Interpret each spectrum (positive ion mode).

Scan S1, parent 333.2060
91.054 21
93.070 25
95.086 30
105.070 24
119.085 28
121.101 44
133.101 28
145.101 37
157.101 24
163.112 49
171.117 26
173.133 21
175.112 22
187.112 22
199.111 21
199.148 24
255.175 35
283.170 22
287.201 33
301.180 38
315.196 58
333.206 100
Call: Fragment formulas: 315.196 C20H27O3+, 163.112 C11H15O+, 121.101 C9H13+. Ion formula C20H29O4+; adduct and structure open. It comes off at 9.9 min.

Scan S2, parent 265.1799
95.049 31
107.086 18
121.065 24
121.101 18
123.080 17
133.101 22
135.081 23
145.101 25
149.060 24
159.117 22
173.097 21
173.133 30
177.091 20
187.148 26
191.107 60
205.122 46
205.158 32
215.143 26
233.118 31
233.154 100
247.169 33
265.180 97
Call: Fragment formulas: 247.169 C16H23O2+, 233.154 C15H21O2+, 205.158 C14H21O+, 205.122 C13H17O2+, 191.107 C12H15O2+, 95.049 C6H7O+. Likely formula C16H24O3 ([M+H]+, ion C16H25O3+). It comes off at 9.7 min.

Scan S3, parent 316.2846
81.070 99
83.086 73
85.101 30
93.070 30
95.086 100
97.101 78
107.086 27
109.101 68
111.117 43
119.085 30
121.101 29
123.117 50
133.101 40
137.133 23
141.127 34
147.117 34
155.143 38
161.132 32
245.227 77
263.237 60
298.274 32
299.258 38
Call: Ion formula C18H38NO3+; adduct and structure open. It comes off at 9.5 min.

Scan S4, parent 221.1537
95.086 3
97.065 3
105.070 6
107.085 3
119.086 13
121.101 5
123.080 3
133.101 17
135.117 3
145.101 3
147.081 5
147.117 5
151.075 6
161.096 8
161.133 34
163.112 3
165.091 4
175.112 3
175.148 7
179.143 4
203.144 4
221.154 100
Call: Peaks explained: 161.133 C12H17+, 133.101 C10H13+, 119.086 C9H11+. Ion formula C14H21O2+; adduct and structure open. It comes off at 9.6 min.

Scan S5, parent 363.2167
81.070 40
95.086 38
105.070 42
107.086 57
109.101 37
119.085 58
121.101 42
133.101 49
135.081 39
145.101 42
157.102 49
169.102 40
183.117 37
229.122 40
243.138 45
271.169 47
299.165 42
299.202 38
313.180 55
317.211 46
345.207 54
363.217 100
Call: Assigned ions: 119.085 C9H11+, 107.086 C8H11+. Ion formula C21H31O5+; adduct and structure open. It comes off at 9.6 min.

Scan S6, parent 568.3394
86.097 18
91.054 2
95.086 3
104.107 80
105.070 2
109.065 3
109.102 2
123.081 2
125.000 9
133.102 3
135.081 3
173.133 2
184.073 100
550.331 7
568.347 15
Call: lysophosphatidylcholine; LPC 22:6; C30H50NO7P; [M+H]+. It comes off at 10.0 min.

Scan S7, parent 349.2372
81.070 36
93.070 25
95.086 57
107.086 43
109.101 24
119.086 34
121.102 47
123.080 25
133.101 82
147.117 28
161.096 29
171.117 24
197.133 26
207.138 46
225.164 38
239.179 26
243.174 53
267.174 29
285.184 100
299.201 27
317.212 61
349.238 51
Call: Assigned ions: 317.212 C20H29O3+, 285.184 C19H25O2+, 243.174 C17H23O+, 133.101 C10H13+, 121.102 C9H13+, 95.086 C7H11+. Ion formula C21H33O4+; adduct and structure open. It comes off at 9.9 min.

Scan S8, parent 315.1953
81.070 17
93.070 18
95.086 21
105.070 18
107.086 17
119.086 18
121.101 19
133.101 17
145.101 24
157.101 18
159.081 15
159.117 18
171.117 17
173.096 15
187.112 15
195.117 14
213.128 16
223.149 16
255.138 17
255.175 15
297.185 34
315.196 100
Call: Fragment formulas: 297.185 C20H25O2+, 145.101 C11H13+, 121.101 C9H13+, 105.070 C8H9+, 95.086 C7H11+, 93.070 C7H9+. Ion formula C20H27O3+; adduct and structure open. It comes off at 9.8 min.
Possible structures (probability): 4-Oxoretinoic acid, CC(C=CC1=C(C)C(=O)CCC1(C)C)=CC=CC(C)=CC(=O)O as [M+H]+ (0.16); C=C1CCC(OO)C(=C)CCC2=C(C(C)C)C(=O)CC2(C)CC1=O as [M+H-H2O]+ (0.04); none of these (0.80)

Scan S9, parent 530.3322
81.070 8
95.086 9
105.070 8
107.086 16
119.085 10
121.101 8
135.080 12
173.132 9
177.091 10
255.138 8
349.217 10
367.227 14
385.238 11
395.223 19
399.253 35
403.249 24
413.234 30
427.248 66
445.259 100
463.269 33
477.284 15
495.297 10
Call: Assigned ions: 463.269 C26H39O7+, 445.259 C26H37O6+, 427.248 C26H35O5+, 399.253 C25H35O4+. Likely formula C27H44O9 ([M+NH4]+, ion C27H48NO9+). It comes off at 9.6 min.

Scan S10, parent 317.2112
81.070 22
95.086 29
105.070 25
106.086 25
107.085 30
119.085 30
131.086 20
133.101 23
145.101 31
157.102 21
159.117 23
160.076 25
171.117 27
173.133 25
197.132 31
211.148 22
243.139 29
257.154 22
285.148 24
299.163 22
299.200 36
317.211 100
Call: Assigned ions: 299.200 C20H27O2+, 197.132 C15H17+. Ion formula C20H29O3+; adduct and structure open. It comes off at 9.9 min.

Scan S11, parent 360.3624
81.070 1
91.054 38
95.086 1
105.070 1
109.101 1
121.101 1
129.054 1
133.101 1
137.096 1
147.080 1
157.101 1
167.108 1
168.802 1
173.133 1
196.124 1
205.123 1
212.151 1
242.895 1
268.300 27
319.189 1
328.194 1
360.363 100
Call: Assigned ions: 268.300 C18H38N+, 91.054 C7H7+. Cetalkonium, CCCCCCCCCCCCCCCC[N+](C)(C)Cc1ccccc1 or a close isomer (C25H46N, [M]+). Class: Benzene and substituted derivatives. It comes off at 9.9 min.
Possible structures for C25H46N [M]+ (probability): Cetalkonium, CCCCCCCCCCCCCCCC[N+](C)(C)Cc1ccccc1 (0.95); none of these (0.05)

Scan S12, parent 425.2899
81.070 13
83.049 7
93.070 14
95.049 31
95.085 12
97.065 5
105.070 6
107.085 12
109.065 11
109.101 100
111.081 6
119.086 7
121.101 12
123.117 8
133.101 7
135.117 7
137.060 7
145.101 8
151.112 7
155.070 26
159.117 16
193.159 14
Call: Peaks explained: 109.101 C8H13+, 95.049 C6H7O+. Ion formula C24H41O6+; adduct and structure open. It comes off at 9.6 min.

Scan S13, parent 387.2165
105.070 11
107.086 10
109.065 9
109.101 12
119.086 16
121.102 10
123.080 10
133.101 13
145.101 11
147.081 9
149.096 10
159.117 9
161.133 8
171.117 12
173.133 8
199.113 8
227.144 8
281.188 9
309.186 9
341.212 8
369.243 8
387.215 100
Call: Assigned ions: 171.117 C13H15+, 145.101 C11H13+, 133.101 C10H13+, 119.086 C9H11+, 109.101 C8H13+, 105.070 C8H9+. Ion formula C23H31O5+; adduct and structure open. It comes off at 10.1 min.

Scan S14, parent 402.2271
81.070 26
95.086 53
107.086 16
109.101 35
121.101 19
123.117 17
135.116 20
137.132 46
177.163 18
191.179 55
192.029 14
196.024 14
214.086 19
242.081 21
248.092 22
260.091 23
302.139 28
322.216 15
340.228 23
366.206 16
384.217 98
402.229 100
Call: Assigned ions: 384.217 C23H30NO4+, 191.179 C14H23+, 137.132 C10H17+, 95.086 C7H11+. Ion formula C23H32NO5+; adduct and structure open. It comes off at 9.8 min.

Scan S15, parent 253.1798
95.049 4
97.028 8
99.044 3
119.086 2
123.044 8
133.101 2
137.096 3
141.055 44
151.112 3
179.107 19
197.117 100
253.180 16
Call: Fragment formulas: 197.117 C11H17O3+, 179.107 C11H15O2+, 141.055 C7H9O3+. Likely formula C15H24O3 ([M+H]+, ion C15H25O3+). It comes off at 9.9 min.
Possible structures for C15H24O3 [M+H]+ (probability): 5,7-ditert-butyl-8-oxabicyclo[3.2.1]octane-3,6-dione, CC(C)(C)C1C(=O)C2(C(C)(C)C)CC(=O)CC1O2 (0.09); CC(C)(C)CC(=O)C=CC=CC(=O)OC(C)(C)C (in silico) (0.04); none of these (0.87)

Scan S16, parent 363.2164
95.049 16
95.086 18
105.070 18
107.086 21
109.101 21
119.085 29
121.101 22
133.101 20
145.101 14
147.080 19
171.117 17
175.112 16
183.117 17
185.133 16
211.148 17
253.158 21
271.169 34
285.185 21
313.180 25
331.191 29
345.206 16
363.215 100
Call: Peaks explained: 331.191 C20H27O4+, 313.180 C20H25O3+, 271.169 C18H23O2+, 121.101 C9H13+, 119.085 C9H11+, 107.086 C8H11+. Ion formula C21H31O5+; adduct and structure open. It comes off at 10.0 min.

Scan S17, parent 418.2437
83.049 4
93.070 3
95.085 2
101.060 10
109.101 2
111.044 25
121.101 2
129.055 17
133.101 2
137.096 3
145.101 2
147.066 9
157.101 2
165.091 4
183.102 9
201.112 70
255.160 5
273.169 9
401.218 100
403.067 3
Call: Main product ions: 401.218 C20H33O8+, 201.112 C10H17O4+, 129.055 C6H9O3+, 111.044 C6H7O2+. Ion formula C20H36NO8+; adduct and structure open. It comes off at 9.8 min.

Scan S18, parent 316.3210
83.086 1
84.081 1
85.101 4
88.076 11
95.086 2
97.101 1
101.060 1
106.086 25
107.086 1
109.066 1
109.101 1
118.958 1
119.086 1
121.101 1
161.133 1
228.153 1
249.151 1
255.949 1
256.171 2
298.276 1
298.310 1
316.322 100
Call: Ion formula C19H42NO2+; adduct and structure open. It comes off at 9.9 min.

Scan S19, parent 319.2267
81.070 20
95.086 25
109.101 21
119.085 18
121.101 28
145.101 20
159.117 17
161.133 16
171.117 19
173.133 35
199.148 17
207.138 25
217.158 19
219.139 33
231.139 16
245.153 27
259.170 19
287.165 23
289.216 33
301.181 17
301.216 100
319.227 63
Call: Fragment formulas: 301.216 C20H29O2+, 289.216 C19H29O2+, 219.139 C14H19O2+, 173.133 C13H17+. Ion formula C20H31O3+; adduct and structure open. It comes off at 10.0 min.

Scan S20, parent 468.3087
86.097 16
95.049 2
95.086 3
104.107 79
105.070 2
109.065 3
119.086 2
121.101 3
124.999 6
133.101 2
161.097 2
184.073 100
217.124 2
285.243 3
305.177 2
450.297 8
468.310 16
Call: Fragments: 450.297 C22H45NO6P+, 184.073 C5H15NO4P+, 104.107 C5H14NO+, 86.097 C5H12N+. Fragments are those of a lysophosphatidylcholine. Mass fits LPC 14:0, C22H46NO7P, as [M+H]+. It comes off at 9.7 min.

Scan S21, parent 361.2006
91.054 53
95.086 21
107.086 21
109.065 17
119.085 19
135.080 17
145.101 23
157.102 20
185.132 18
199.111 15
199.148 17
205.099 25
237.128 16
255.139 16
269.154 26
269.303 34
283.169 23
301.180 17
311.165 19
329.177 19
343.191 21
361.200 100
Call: Main product ions: 343.191 C21H27O4+, 283.169 C19H23O2+, 269.154 C18H21O2+, 145.101 C11H13+, 107.086 C8H11+, 91.054 C7H7+. Ion formula C21H29O5+; adduct and structure open. It comes off at 9.9 min.

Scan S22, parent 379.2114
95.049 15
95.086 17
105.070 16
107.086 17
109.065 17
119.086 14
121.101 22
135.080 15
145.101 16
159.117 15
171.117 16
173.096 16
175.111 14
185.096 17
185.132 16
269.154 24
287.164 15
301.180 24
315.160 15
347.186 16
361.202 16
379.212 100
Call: Fragment formulas: 301.180 C19H25O3+, 269.154 C18H21O2+, 121.101 C9H13+. Ion formula C21H31O6+; adduct and structure open. It comes off at 9.6 min.

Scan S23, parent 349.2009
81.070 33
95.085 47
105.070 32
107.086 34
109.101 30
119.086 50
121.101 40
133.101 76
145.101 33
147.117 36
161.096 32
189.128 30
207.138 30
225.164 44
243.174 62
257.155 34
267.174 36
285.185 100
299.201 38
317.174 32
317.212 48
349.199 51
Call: No annotation. It comes off at 9.9 min.

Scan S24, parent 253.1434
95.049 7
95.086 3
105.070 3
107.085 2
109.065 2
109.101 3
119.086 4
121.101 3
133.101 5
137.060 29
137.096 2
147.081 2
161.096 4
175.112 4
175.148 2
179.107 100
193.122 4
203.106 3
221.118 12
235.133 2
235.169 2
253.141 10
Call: Peaks explained: 221.118 C13H17O3+, 179.107 C11H15O2+, 137.060 C8H9O2+. Likely formula C14H20O4 ([M+H]+, ion C14H21O4+). It comes off at 9.6 min.

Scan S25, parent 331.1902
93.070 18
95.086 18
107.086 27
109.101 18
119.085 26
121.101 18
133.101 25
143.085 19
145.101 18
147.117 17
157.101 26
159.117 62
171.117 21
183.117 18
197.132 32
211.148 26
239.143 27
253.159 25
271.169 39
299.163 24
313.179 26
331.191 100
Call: Fragment formulas: 271.169 C18H23O2+, 239.143 C17H19O+, 197.132 C15H17+, 159.117 C12H15+. Ion formula C20H27O4+; adduct and structure open. It comes off at 9.9 min.

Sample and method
Source given for the study: environmental samples
MS platform: Q Exactive
Material: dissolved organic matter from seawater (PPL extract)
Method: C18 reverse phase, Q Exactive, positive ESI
Extract: solid phase extraction (PPL), methanol
Study: Lab ETNP 2017 and 2018
Repository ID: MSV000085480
